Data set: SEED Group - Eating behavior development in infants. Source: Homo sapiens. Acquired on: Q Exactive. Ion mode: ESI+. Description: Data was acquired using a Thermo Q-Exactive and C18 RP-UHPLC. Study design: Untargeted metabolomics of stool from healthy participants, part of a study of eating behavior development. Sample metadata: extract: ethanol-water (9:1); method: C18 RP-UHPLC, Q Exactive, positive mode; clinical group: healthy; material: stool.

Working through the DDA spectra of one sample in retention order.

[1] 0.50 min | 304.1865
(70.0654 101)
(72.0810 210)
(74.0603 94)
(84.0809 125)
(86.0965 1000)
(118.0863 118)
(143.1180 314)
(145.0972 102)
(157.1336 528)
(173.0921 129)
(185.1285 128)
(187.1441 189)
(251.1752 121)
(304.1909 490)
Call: C13H26N3O5+; most likely C13H25N3O5 as [M+H]+. No structure assigned. Estimated probability 0.96.
Ranked candidates for C13H25N3O5 [M+H]+: Ile-Ala-Thr, CCC(C)C(N)C(=O)NC(C)C(=O)NC(C(=O)O)C(C)O: 0.23; Leu-Ala-Thr, CC(C)CC(N)C(=O)NC(C)C(=O)NC(C(=O)O)C(C)O: 0.06; none of these: 0.71
Annotated peaks: 187.1441 C9H19N2O2+; 185.1285 C9H17N2O2+; 173.0921 C7H13N2O3+; 157.1336 C8H17N2O+; 145.0972 C6H13N2O2+; 143.1180 C7H15N2O+; 118.0863 C5H12NO2+; 86.0965 C5H12N+; 84.0809 C5H10N+; 74.0603 C3H8NO+; 72.0810 C4H10N+; 70.0654 C4H8N+

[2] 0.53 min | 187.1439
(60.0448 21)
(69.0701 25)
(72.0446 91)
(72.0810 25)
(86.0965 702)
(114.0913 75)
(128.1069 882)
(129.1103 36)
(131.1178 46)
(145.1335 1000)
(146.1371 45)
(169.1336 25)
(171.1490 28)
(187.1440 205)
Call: Level 2: N-(5-acetamidopentyl)acetamide | C9H18N2O2 | [M+H]+ | CC(=O)NCCCCCNC(C)=O No standard was run, so an isomer is possible. Co-elutes with 1, which gives this ion as a fragment: possibly formed in the source.
Annotated peaks: 187.1440 C9H19N2O2+ (precursor); 169.1336 C9H17N2O+ (loss of H2O); 145.1335 C7H17N2O+ (loss of C2H2O); 131.1178 C6H15N2O+ (loss of C3H4O); 128.1069 C7H14NO+ (loss of C2H5NO); 114.0913 C6H12NO+ (loss of C3H7NO); 86.0965 C5H12N+; 72.0810 C4H10N+; 72.0446 C3H6NO+; 69.0701 C5H9+; 60.0448 C2H6NO+

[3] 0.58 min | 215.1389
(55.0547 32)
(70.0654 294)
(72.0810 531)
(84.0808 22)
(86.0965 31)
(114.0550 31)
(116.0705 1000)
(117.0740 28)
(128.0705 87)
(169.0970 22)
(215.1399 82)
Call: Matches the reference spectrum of Valylproline. Formula C10H18N2O3, ion [M+H]+, structure CC(C)C(N)C(=O)N1CCCC1C(=O)O.
Annotated peaks: 215.1399 C10H19N2O3+ (precursor); 116.0705 C5H10NO2+ (loss of C5H9NO); 86.0965 C5H12N+; 84.0808 C5H10N+; 72.0810 C4H10N+ valine immonium; 70.0654 C4H8N+ pyrrolinium (proline/pyrrolidine immonium); 55.0547 C4H7+

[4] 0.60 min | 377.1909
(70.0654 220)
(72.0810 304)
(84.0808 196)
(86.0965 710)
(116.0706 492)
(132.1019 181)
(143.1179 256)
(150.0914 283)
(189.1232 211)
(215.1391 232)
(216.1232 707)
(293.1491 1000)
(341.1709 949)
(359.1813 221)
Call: C16H29N2O8+; most likely C16H28N2O8 as [M+H]+. No structure assigned. Class: Carboxylic acids and derivatives. Estimated probability 0.94.
Annotated peaks: 359.1813 C16H27N2O7+ (loss of H2O); 341.1709 C16H25N2O6+ (loss of 2 H2O); 293.1491 C15H21N2O4+ (loss of CH8O4); 216.1232 C10H18NO4+; 215.1391 C10H19N2O3+; 189.1232 C8H17N2O3+; 150.0914 C9H12NO+; 143.1179 C7H15N2O+; 132.1019 C6H14NO2+; 116.0706 C5H10NO2+; 86.0965 C5H12N+; 84.0808 C5H10N+; 72.0810 C4H10N+; 70.0654 C4H8N+

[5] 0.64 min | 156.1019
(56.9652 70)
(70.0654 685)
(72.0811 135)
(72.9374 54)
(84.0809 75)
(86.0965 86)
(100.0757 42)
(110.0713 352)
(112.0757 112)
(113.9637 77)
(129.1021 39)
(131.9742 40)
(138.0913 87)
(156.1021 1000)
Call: The ion is C8H14NO2+. Estimated probability 0.99.
Annotated peaks: 156.1021 C8H14NO2+ (precursor); 138.0913 C8H12NO+ (loss of H2O); 112.0757 C6H10NO+ (loss of C2H4O); 100.0757 C5H10NO+ (loss of C3H4O); 86.0965 C5H12N+ (loss of C3H2O2); 84.0809 C5H10N+ (loss of C3H4O2); 72.0811 C4H10N+ (loss of C4H4O2); 70.0654 C4H8N+ (loss of C4H6O2)

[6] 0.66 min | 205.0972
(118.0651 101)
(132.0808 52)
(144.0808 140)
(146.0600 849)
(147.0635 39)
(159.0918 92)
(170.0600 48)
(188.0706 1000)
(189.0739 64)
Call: C11H12N2O2, seen as [M+H]+. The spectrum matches Tryptophan, NC(Cc1c[nH]c2ccccc12)C(=O)O (MSI level 2). The isomer O=C(O)CNCc1c[nH]c2ccccc12 fits about as well.
Annotated peaks: 188.0706 C11H10NO2+ (loss of NH3); 170.0600 C11H8NO+ (loss of H2O + NH3); 159.0918 C10H11N2+ (loss of CH2O2); 146.0600 C9H8NO+ (loss of C2H5NO); 144.0808 C10H10N+ (loss of CH3NO2); 132.0808 C9H10N+ (loss of C2H3NO2); 118.0651 C8H8N+ (loss of C3H5NO2)

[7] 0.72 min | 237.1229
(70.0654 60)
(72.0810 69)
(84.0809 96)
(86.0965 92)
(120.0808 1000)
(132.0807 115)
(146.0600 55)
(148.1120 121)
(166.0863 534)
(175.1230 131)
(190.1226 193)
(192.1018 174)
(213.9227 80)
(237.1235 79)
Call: C12H17N2O3+; most likely C12H16N2O3 as [M+H]+. No structure assigned. Class: Carboxylic acids and derivatives. Estimated probability 0.95.
Annotated peaks: 237.1235 C12H17N2O3+ (precursor); 192.1018 C11H14NO2+ (loss of CH3NO); 175.1230 C11H15N2+ (loss of CH2O3); 166.0863 C9H12NO2+ (loss of C3H5NO); 148.1120 C10H14N+ (loss of C2H3NO3); 146.0600 C9H8NO+ (loss of C3H9NO2); 132.0807 C9H10N+; 120.0808 C8H10N+; 86.0965 C5H12N+; 84.0809 C5H10N+; 72.0810 C4H10N+; 70.0654 C4H8N+

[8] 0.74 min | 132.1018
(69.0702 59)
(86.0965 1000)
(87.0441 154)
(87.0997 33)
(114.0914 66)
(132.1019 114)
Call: The ion is C6H14NO2+. Class: Carboxylic acids and derivatives. Estimated probability 1.00.
Annotated peaks: 132.1019 C6H14NO2+ (precursor); 114.0914 C6H12NO+ (loss of H2O); 87.0441 C4H7O2+ (loss of C2H7N); 86.0965 C5H12N+ (loss of CH2O2); 69.0702 C5H9+ (loss of CH5NO2)

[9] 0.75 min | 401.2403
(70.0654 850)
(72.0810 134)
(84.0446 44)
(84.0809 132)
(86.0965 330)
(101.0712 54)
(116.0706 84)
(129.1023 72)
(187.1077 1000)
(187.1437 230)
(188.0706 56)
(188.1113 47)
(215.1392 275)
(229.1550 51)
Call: C18H33N4O6+; most likely C18H32N4O6 as [M+H]+. No structure assigned. Class: Polypeptides. Estimated probability 0.95.
Ranked candidates for C18H32N4O6 [M+H]+: CCC(C)C(NC(=O)C(N)C(C)O)C(=O)N1CCCC1C(=O)NC(C)C(=O)O (in silico): 0.08; CC(C)CC(NC(=O)C(N)C(C)O)C(=O)N1CCCC1C(=O)NC(C)C(=O)O (in silico): 0.06; none of these: 0.86
Annotated peaks: 229.1550 C11H21N2O3+; 215.1392 C10H19N2O3+; 188.0706 C11H10NO2+; 187.1437 C9H19N2O2+; 187.1077 C8H15N2O3+; 129.1023 C6H13N2O+; 116.0706 C5H10NO2+; 101.0712 C4H9N2O+; 86.0965 C5H12N+; 84.0809 C5H10N+; 84.0446 C4H6NO+; 72.0810 C4H10N+; 70.0654 C4H8N+

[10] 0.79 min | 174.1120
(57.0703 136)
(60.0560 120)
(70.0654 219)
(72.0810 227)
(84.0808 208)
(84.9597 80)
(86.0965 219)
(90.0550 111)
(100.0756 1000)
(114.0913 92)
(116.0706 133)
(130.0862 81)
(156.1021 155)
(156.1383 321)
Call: C8H16NO3+; most likely C8H15NO3 as [M+H]+. No structure assigned. Estimated probability 0.98.
Annotated peaks: 156.1021 C8H14NO2+ (loss of H2O); 130.0862 C6H12NO2+ (loss of C2H4O); 116.0706 C5H10NO2+ (loss of C3H6O); 114.0913 C6H12NO+ (loss of C2H4O2); 100.0756 C5H10NO+ (loss of C3H6O2); 90.0550 C3H8NO2+ (loss of C5H8O); 86.0965 C5H12N+ (loss of C3H4O3); 84.0808 C5H10N+ (loss of C3H6O3); 72.0810 C4H10N+; 70.0654 C4H8N+; 57.0703 C4H9+

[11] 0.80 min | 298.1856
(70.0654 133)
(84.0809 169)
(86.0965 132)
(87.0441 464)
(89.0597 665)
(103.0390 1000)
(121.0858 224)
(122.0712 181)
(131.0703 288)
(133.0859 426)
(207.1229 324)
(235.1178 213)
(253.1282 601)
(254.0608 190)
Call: C12H28NO7+; most likely C12H24O7 as [M+NH4]+. No structure assigned. Class: Carboxylic acids and derivatives. Estimated probability 0.93.
Ranked candidates for C12H24O7 [M+NH4]+: CCOC(=O)COCCOCCOCCOCCO: 0.48; none of these: 0.52
Annotated peaks: 253.1282 C10H21O7+ (loss of C2H7N); 235.1178 C10H19O6+ (loss of C2H9NO); 207.1229 C9H19O5+ (loss of C3H9NO2); 131.0703 C6H11O3+; 121.0858 C5H13O3+; 103.0390 C4H7O3+; 89.0597 C4H9O2+; 87.0441 C4H7O2+

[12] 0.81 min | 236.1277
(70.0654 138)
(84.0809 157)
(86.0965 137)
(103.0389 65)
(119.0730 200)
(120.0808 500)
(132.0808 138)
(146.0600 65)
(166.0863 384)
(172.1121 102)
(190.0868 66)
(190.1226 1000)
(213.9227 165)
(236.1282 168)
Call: C13H18NO3+; most likely C13H17NO3 as [M+H]+. No structure assigned. Class: Carboxylic acids and derivatives. Estimated probability 0.97.
Ranked candidates for C13H17NO3 [M+H]+: 2-(2-methylpropanoylamino)-3-phenylpropanoic acid, CC(C)C(=O)NC(Cc1ccccc1)C(=O)O: 0.08; CC(=O)C(C)NC(Cc1ccccc1)C(=O)O (in silico): 0.06; Phe-C4:0, CCCC(=O)NC(Cc1ccccc1)C(=O)O: 0.05; none of these: 0.81
Annotated peaks: 236.1282 C13H18NO3+ (precursor); 190.1226 C12H16NO+ (loss of CH2O2); 190.0868 C11H12NO2+ (loss of C2H6O); 172.1121 C12H14N+ (loss of CH2O2 + H2O); 166.0863 C9H12NO2+ (loss of C4H6O); 146.0600 C9H8NO+ (loss of C4H10O2); 132.0808 C9H10N+; 120.0808 C8H10N+; 119.0730 C8H9N+•; 103.0389 C4H7O3+; 86.0965 C5H12N+; 84.0809 C5H10N+; 70.0654 C4H8N+

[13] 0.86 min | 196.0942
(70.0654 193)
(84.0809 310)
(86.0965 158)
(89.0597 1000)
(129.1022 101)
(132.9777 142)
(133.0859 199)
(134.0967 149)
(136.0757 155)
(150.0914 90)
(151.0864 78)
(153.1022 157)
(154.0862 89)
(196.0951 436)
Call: C8H15NNaO3+; most likely C8H15NO3 as [M+Na]+. No structure assigned. Another ion of the same compound would help confirm this. Estimated probability 0.91.
Annotated peaks: 196.0951 C8H15NNaO3+ (precursor); 154.0862 C8H12NO2+ (loss of H3NaO); 136.0757 C8H10NO+ (loss of H5NaO2); 89.0597 C4H9O2+; 86.0965 C5H12N+; 84.0809 C5H10N+; 70.0654 C4H8N+

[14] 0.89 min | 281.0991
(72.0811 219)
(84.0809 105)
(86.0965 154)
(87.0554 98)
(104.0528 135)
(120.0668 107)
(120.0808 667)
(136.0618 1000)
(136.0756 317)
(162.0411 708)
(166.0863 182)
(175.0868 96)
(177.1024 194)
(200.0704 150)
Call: C10H13N6O4+; most likely C10H12N6O4 as [M+H]+. No structure assigned. Estimated probability 0.94.
Ranked candidates for C10H12N6O4 [M+H]+: 3-hydroxy-2-(7H-purin-6-ylcarbamoylamino)butanoic acid, CC(O)C(NC(=O)Nc1ncnc2nc[nH]c12)C(=O)O: 0.47; none of these: 0.53
Annotated peaks: 162.0411 C6H4N5O+; 136.0618 C5H6N5+; 87.0554 C3H7N2O+; 84.0809 C5H10N+; 72.0811 C4H10N+

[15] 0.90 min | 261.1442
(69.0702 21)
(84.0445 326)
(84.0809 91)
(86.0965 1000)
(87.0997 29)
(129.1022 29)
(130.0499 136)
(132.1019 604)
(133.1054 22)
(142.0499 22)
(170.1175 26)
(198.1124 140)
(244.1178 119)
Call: Level 2: gamma-Glutamylleucine | C11H20N2O5 | [M+H]+ | CC(C)CC(NC(=O)CCC(N)C(=O)O)C(=O)O A positional isomer or stereoisomer could give the same spectrum. (Carboxylic acids and derivatives).
Annotated peaks: 244.1178 C11H18NO5+ (loss of NH3); 198.1124 C10H16NO3+ (loss of CH5NO2); 170.1175 C9H16NO2+ (loss of C2H5NO3); 142.0499 C6H8NO3+; 132.1019 C6H14NO2+; 130.0499 C5H8NO3+; 86.0965 C5H12N+; 84.0445 C4H6NO+

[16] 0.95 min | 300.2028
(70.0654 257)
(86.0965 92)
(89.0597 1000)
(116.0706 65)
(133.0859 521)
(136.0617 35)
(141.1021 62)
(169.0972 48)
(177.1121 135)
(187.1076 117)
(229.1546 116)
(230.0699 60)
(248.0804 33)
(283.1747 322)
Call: The ion is C12H30NO7+. Estimated probability 1.00.
Annotated peaks: 283.1747 C12H27O7+ (loss of NH3); 89.0597 C4H9O2+

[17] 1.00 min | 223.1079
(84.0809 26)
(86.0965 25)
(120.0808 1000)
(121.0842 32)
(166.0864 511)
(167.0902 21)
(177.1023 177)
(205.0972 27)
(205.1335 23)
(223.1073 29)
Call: Level 2: Glycyl-L-phenylalanine | C11H14N2O3 | [M+H]+ | NCC(=O)NC(Cc1ccccc1)C(=O)O A positional isomer or stereoisomer could give the same spectrum. (Organic acids and derivatives > Carboxylic acids and derivatives).
Annotated peaks: 223.1073 C11H15N2O3+ (precursor); 205.0972 C11H13N2O2+ (loss of H2O); 177.1023 C10H13N2O+ (loss of CH2O2); 166.0864 C9H12NO2+ (loss of C2H3NO); 120.0808 C8H10N+ phenylalanine immonium

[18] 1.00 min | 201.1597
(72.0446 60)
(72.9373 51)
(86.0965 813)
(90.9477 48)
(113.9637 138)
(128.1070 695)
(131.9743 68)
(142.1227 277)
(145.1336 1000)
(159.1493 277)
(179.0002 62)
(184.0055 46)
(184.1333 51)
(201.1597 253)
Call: [M+H]+ of C10H20N2O2; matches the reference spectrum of CCC(=O)NCCCCCNC(C)=O.
Annotated peaks: 201.1597 C10H21N2O2+ (precursor); 184.1333 C10H18NO2+ (loss of NH3); 159.1493 C8H19N2O+ (loss of C2H2O); 145.1336 C7H17N2O+ (loss of C3H4O); 142.1227 C8H16NO+ (loss of C2H5NO); 128.1070 C7H14NO+ (loss of C3H7NO); 86.0965 C5H12N+; 72.0446 C3H6NO+

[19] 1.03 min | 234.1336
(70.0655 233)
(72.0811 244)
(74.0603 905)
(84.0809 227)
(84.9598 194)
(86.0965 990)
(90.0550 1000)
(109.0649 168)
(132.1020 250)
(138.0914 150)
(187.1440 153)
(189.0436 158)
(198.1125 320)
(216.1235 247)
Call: C10H20NO5+; most likely C10H19NO5 as [M+H]+. No structure assigned. Class: Carboxylic acids and derivatives. Estimated probability 0.96.
Annotated peaks: 216.1235 C10H18NO4+ (loss of H2O); 198.1125 C10H16NO3+ (loss of 2 H2O); 138.0914 C8H12NO+ (loss of C2H8O4); 132.1020 C6H14NO2+; 109.0649 C7H9O+; 90.0550 C3H8NO2+; 86.0965 C5H12N+; 84.0809 C5H10N+; 74.0603 C3H8NO+; 72.0811 C4H10N+; 70.0655 C4H8N+

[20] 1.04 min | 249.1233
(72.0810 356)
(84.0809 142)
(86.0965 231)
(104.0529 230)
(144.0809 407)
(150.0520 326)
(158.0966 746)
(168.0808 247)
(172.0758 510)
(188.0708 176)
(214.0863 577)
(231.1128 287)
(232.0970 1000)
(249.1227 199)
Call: The ion is C13H17N2O3+. Estimated probability 0.94.
Ranked candidates for C13H16N2O3 [M+H]+: 2-amino-3-[2-(2-hydroxyethyl)-1H-indol-3-yl]propanoic acid, NC(Cc1c(CCO)[nH]c2ccccc12)C(=O)O: 0.20; none of these: 0.80
Annotated peaks: 249.1227 C13H17N2O3+ (precursor); 232.0970 C13H14NO3+ (loss of NH3); 231.1128 C13H15N2O2+ (loss of H2O); 214.0863 C13H12NO2+ (loss of H2O + NH3); 188.0708 C11H10NO2+ (loss of C2H7NO); 172.0758 C11H10NO+ (loss of C2H7NO2); 168.0808 C12H10N+ (loss of CH7NO3); 158.0966 C11H12N+ (loss of C2H5NO3); 144.0809 C10H10N+; 86.0965 C5H12N+; 84.0809 C5H10N+; 72.0810 C4H10N+

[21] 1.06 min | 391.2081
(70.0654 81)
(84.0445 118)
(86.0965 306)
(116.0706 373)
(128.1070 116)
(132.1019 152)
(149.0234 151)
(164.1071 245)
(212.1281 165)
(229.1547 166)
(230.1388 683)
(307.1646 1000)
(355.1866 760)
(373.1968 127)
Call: C17H31N2O8+; most likely C17H30N2O8 as [M+H]+. No structure assigned. Estimated probability 0.97.
Ranked candidates for C17H30N2O8 [M+H]+: CC(C)CC(NCC(=O)C(O)C(O)C(O)CO)C(=O)N1CCCC1C(=O)O (in silico): 0.15; none of these: 0.85
Annotated peaks: 373.1968 C17H29N2O7+ (loss of H2O); 355.1866 C17H27N2O6+ (loss of 2 H2O); 307.1646 C16H23N2O4+ (loss of CH8O4); 230.1388 C11H20NO4+; 229.1547 C11H21N2O3+; 212.1281 C11H18NO3+; 164.1071 C10H14NO+; 149.0234 C8H5O3+; 132.1019 C6H14NO2+; 128.1070 C7H14NO+; 116.0706 C5H10NO2+; 86.0965 C5H12N+; 84.0445 C4H6NO+; 70.0654 C4H8N+

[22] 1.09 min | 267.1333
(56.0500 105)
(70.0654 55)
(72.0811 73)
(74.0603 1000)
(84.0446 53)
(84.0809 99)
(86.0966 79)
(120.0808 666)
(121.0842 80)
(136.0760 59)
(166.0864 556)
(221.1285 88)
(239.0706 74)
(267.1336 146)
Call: Putatively H-Thr-Phe-OH (C13H18N2O4, [M+H]+): C(=O)(O)C(Cc1ccccc1)NC(=O)C(N)C(C)O.
Annotated peaks: 267.1336 C13H19N2O4+ (precursor); 221.1285 C12H17N2O2+ (loss of CH2O2); 166.0864 C9H12NO2+; 136.0760 C8H10NO+; 120.0808 C8H10N+ phenylalanine immonium; 86.0966 C5H12N+; 84.0809 C5H10N+; 84.0446 C4H6NO+; 74.0603 C3H8NO+; 72.0811 C4H10N+; 70.0654 C4H8N+; 56.0500 C3H6N+

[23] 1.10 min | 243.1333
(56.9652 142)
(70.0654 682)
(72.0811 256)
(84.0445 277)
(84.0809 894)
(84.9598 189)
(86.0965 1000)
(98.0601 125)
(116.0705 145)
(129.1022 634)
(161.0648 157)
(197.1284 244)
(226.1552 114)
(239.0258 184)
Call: Best ion formula, uncertain: C11H19N2O4+. Another ion of the same compound would help confirm this. Estimated probability 0.71.
Annotated peaks: 197.1284 C10H17N2O2+ (loss of CH2O2); 129.1022 C6H13N2O+; 116.0705 C5H10NO2+; 98.0601 C5H8NO+; 86.0965 C5H12N+; 84.0809 C5H10N+; 84.0445 C4H6NO+; 72.0811 C4H10N+; 70.0654 C4H8N+

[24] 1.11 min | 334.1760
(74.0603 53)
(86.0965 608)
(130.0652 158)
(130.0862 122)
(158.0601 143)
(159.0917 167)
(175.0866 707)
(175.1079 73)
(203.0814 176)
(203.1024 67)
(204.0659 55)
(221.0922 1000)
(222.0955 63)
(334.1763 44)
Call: C17H24N3O4+; most likely C17H23N3O4 as [M+H]+. No structure assigned. Estimated probability 0.76.
Ranked candidates for C17H23N3O4 [M+H]+: CC(C)CC(NC(=O)C(N)CC1C(=O)Nc2ccccc21)C(=O)O: 0.14; CC(C)CC(N)C(=O)NC(CC1C(=O)Nc2ccccc21)C(=O)O (in silico): 0.07; none of these: 0.79
Annotated peaks: 334.1763 C17H24N3O4+ (precursor); 221.0922 C11H13N2O3+; 204.0659 C11H10NO3+; 203.1024 C8H15N2O4+; 203.0814 C11H11N2O2+; 175.1079 C7H15N2O3+; 175.0866 C10H11N2O+; 159.0917 C10H11N2+; 158.0601 C10H8NO+; 130.0862 C6H12NO2+; 130.0652 C9H8N+; 86.0965 C5H12N+; 74.0603 C3H8NO+

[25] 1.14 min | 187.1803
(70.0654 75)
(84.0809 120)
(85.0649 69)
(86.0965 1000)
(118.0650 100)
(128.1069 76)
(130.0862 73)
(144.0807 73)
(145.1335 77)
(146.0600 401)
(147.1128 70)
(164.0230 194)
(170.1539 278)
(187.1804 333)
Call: C10H23N2O+; most likely C10H22N2O as [M+H]+. No structure assigned. Class: Carboximidic acids and derivatives. Estimated probability 0.94.
Ranked candidates for C10H22N2O [M+H]+: C5:0 Cadaverine, CCCCC(=O)NCCCCCN (in silico): 0.08; N-(5-aminopentyl)-3-methylbutanamide, CC(C)CC(=O)NCCCCCN (in silico): 0.04; none of these: 0.88
Annotated peaks: 187.1804 C10H23N2O+ (precursor); 170.1539 C10H20NO+ (loss of NH3); 145.1335 C7H17N2O+ (loss of C3H6); 128.1069 C7H14NO+ (loss of C3H9N); 86.0965 C5H12N+; 85.0649 C5H9O+; 84.0809 C5H10N+; 70.0654 C4H8N+

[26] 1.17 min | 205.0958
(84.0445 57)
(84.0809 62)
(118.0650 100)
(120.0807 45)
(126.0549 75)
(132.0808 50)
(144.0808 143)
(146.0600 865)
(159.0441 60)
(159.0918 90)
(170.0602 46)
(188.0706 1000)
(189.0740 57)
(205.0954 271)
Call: [M+H]+ of C11H12N2O2. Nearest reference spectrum Tryptophan, NC(Cc1c[nH]c2ccccc12)C(=O)O; the fit is partial, so an isomer is as likely. The spectrum does not separate it from O=C(O)CNCc1c[nH]c2ccccc12.
Annotated peaks: 205.0954 C11H13N2O2+ (precursor); 188.0706 C11H10NO2+ (loss of NH3); 170.0602 C11H8NO+ (loss of H2O + NH3); 159.0918 C10H11N2+ (loss of CH2O2); 146.0600 C9H8NO+ (loss of C2H5NO); 144.0808 C10H10N+ (loss of CH3NO2); 132.0808 C9H10N+ (loss of C2H3NO2); 118.0650 C8H8N+ (loss of C3H5NO2)

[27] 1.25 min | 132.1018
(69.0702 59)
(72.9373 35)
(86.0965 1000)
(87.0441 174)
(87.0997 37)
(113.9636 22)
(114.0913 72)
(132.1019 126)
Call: C6H14NO2+; most likely C6H13NO2 as [M+H]+. No structure assigned. Estimated probability 0.96.
Ranked candidates for C6H13NO2 [M+H]+: 2-(propylamino)propanoic acid, CCCNC(C)C(=O)O: 0.05; Leucine, CC(C)CC(N)C(=O)O: 0.05; none of these: 0.90
Annotated peaks: 132.1019 C6H14NO2+ (precursor); 114.0913 C6H12NO+ (loss of H2O); 87.0441 C4H7O2+ (loss of C2H7N); 86.0965 C5H12N+ (loss of CH2O2); 69.0702 C5H9+ (loss of CH5NO2)

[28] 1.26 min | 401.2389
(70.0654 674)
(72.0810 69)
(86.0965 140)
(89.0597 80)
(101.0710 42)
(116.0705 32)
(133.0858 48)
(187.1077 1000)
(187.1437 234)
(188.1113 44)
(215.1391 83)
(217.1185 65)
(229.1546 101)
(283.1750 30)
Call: C18H33N4O6+; most likely C18H32N4O6 as [M+H]+. No structure assigned. Class: Polypeptides. Estimated probability 0.98.
Ranked candidates for C18H32N4O6 [M+H]+: CCC(C)C(NC(=O)C(N)C(C)O)C(=O)N1CCCC1C(=O)NC(C)C(=O)O (in silico): 0.08; CC(C)CC(NC(=O)C(N)C(C)O)C(=O)N1CCCC1C(=O)NC(C)C(=O)O (in silico): 0.06; none of these: 0.86
Annotated peaks: 229.1546 C11H21N2O3+; 217.1185 C9H17N2O4+; 215.1391 C10H19N2O3+; 187.1437 C9H19N2O2+; 187.1077 C8H15N2O3+; 101.0710 C4H9N2O+; 89.0597 C4H9O2+; 86.0965 C5H12N+; 72.0810 C4H10N+; 70.0654 C4H8N+

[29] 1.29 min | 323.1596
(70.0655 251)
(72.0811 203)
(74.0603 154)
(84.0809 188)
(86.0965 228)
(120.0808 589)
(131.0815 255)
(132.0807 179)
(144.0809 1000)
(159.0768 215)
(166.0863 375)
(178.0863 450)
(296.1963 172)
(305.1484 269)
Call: The ion is C16H23N2O5+. Estimated probability 0.99.
Annotated peaks: 305.1484 C16H21N2O4+ (loss of H2O); 178.0863 C10H12NO2+; 166.0863 C9H12NO2+; 159.0768 C6H11N2O3+; 144.0809 C10H10N+; 132.0807 C9H10N+; 131.0815 C5H11N2O2+; 120.0808 C8H10N+; 86.0965 C5H12N+; 84.0809 C5H10N+; 74.0603 C3H8NO+; 72.0811 C4H10N+; 70.0655 C4H8N+

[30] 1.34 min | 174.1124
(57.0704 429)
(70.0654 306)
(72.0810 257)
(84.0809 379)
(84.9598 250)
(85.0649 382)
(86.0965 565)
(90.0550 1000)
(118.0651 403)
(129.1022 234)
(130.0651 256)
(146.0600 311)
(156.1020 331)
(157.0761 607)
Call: C8H16NO3+; most likely C8H15NO3 as [M+H]+. No structure assigned. Class: Carboxylic acids and derivatives. Estimated probability 0.96.
Annotated peaks: 156.1020 C8H14NO2+ (loss of H2O); 90.0550 C3H8NO2+ (loss of C5H8O); 86.0965 C5H12N+ (loss of C3H4O3); 85.0649 C5H9O+ (loss of C3H7NO2); 84.0809 C5H10N+ (loss of C3H6O3); 72.0810 C4H10N+; 70.0654 C4H8N+; 57.0704 C4H9+

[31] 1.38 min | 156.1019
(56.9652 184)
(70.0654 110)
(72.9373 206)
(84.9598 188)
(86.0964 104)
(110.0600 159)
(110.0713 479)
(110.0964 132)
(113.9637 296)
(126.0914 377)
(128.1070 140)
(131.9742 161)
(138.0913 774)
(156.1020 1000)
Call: The ion is C8H14NO2+. Estimated probability 0.97.
Annotated peaks: 156.1020 C8H14NO2+ (precursor); 138.0913 C8H12NO+ (loss of H2O); 128.1070 C7H14NO+ (loss of CO); 126.0914 C7H12NO+ (loss of CH2O); 110.0964 C7H12N+ (loss of CH2O2); 110.0600 C6H8NO+ (loss of C2H6O); 86.0964 C5H12N+ (loss of C3H2O2); 70.0654 C4H8N+ (loss of C4H6O2)

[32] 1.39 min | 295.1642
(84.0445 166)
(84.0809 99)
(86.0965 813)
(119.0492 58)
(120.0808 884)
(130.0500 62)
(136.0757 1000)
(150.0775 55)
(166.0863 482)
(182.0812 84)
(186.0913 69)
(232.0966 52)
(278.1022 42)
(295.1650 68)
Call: Tentative: H-Tyr-Leu-OH (C15H22N2O4, [M+H]+), CC(C)CC(NC(=O)C(N)Cc1ccc(O)cc1)C(=O)O, or a close isomer.
Annotated peaks: 295.1650 C15H23N2O4+ (precursor); 166.0863 C9H12NO2+; 136.0757 C8H10NO+; 120.0808 C8H10N+; 119.0492 C8H7O+; 86.0965 C5H12N+; 84.0809 C5H10N+; 84.0445 C4H6NO+

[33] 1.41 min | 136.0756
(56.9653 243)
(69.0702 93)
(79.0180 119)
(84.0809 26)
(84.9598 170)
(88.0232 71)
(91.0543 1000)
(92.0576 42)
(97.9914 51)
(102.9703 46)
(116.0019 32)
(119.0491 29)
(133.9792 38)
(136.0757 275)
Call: The ion is C8H10NO+. Class: Benzene and substituted derivatives. May be an in-source fragment. Estimated probability 1.00.
Annotated peaks: 136.0757 C8H10NO+ (precursor); 91.0543 C7H7+ (loss of CH3NO); 79.0180 C5H3O+ (loss of C3H7N); 69.0702 C5H9+ (loss of C3HNO)
